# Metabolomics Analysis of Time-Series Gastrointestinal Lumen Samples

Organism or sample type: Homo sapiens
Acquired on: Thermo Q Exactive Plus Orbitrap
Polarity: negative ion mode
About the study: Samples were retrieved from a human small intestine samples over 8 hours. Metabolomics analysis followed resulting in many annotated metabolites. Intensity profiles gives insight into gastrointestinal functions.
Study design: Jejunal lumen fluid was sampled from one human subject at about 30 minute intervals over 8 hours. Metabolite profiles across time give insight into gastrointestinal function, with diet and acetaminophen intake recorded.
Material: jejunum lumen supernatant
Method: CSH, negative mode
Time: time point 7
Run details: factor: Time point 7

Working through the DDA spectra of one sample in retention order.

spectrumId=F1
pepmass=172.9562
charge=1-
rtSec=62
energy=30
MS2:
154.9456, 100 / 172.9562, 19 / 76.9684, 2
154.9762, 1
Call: Composition C7H3Cl2O-; not identified further. Possibly formed in the source.

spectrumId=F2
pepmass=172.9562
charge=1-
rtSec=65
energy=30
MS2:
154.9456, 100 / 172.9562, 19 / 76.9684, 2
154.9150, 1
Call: Composition C7H3Cl2O-; not identified further. Possibly formed in the source.

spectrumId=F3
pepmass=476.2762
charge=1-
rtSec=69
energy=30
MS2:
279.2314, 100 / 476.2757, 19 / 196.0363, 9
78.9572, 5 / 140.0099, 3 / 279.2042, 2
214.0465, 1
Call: lysophosphatidylethanolamine; LPE 18:2; C23H44NO7P; [M-H]-.
Fragment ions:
  196.0363: C5H11NO5P-
  279.2314: C18H31O2-
  476.2757: C23H43NO7P- precursor

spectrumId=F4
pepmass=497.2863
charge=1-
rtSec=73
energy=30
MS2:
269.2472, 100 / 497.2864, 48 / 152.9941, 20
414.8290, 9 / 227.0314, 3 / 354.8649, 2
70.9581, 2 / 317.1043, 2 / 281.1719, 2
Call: lysophosphatidylglycerol; LPG 17:0; C23H47O9P; [M-H]-.
Fragment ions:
  152.9941: C3H6O5P-
  269.2472: C17H33O2-
  497.2864: C23H46O9P- precursor

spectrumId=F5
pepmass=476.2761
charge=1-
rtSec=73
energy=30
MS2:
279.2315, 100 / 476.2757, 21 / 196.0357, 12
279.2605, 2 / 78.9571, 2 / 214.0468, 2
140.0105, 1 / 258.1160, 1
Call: Level 3: LPE 18:2 | C23H44NO7P | [M-H]-.
Fragment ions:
  196.0357: C5H11NO5P-
  279.2315: C18H31O2-
  476.2757: C23H43NO7P- precursor

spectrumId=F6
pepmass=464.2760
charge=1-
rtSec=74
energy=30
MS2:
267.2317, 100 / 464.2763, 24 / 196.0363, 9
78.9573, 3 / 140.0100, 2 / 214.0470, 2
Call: Fragments are those of a lysophosphatidylethanolamine. Mass fits LPE 17:1, C22H44NO7P, as [M-H]-.
Fragment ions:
  196.0363: C5H11NO5P-
  267.2317: C17H31O2-
  464.2763: C22H43NO7P- precursor

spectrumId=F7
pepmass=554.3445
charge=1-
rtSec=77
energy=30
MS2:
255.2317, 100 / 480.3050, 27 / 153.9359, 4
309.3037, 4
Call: Composition C26H53NO9P-; not identified further.
Fragment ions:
  255.2317: C16H31O2-
  480.3050: C23H47NO7P- loss of C3H6O2

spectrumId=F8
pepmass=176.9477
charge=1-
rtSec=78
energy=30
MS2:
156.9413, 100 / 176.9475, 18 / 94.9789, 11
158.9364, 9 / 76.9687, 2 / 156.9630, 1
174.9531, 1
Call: Not annotated.

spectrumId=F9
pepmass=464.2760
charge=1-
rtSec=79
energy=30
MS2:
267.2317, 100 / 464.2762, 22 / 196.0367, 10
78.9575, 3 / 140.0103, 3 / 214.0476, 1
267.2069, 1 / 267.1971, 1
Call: lysophosphatidylethanolamine; LPE 17:1; C22H44NO7P; [M-H]-. The chain is known only by its carbons and double bonds.
Fragment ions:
  196.0367: C5H11NO5P-
  267.2317: C17H31O2-
  464.2762: C22H43NO7P- precursor

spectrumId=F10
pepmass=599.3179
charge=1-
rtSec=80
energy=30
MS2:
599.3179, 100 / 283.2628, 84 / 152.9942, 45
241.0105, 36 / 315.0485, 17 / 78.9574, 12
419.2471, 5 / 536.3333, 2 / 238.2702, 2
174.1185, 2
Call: lysophosphatidylinositol; LPI 18:0; C27H53O12P; [M-H]-.
Fragment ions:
  152.9942: C3H6O5P-
  241.0105: C6H10O8P-
  283.2628: C18H35O2-
  599.3179: C27H52O12P- precursor

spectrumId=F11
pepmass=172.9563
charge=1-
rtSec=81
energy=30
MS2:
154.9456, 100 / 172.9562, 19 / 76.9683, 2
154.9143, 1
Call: Composition C7H3Cl2O-; not identified further. Possibly formed in the source.

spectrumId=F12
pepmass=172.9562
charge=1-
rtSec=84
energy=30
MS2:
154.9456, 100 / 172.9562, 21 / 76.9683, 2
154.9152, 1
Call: Composition C7H3Cl2O-; not identified further. Possibly formed in the source.
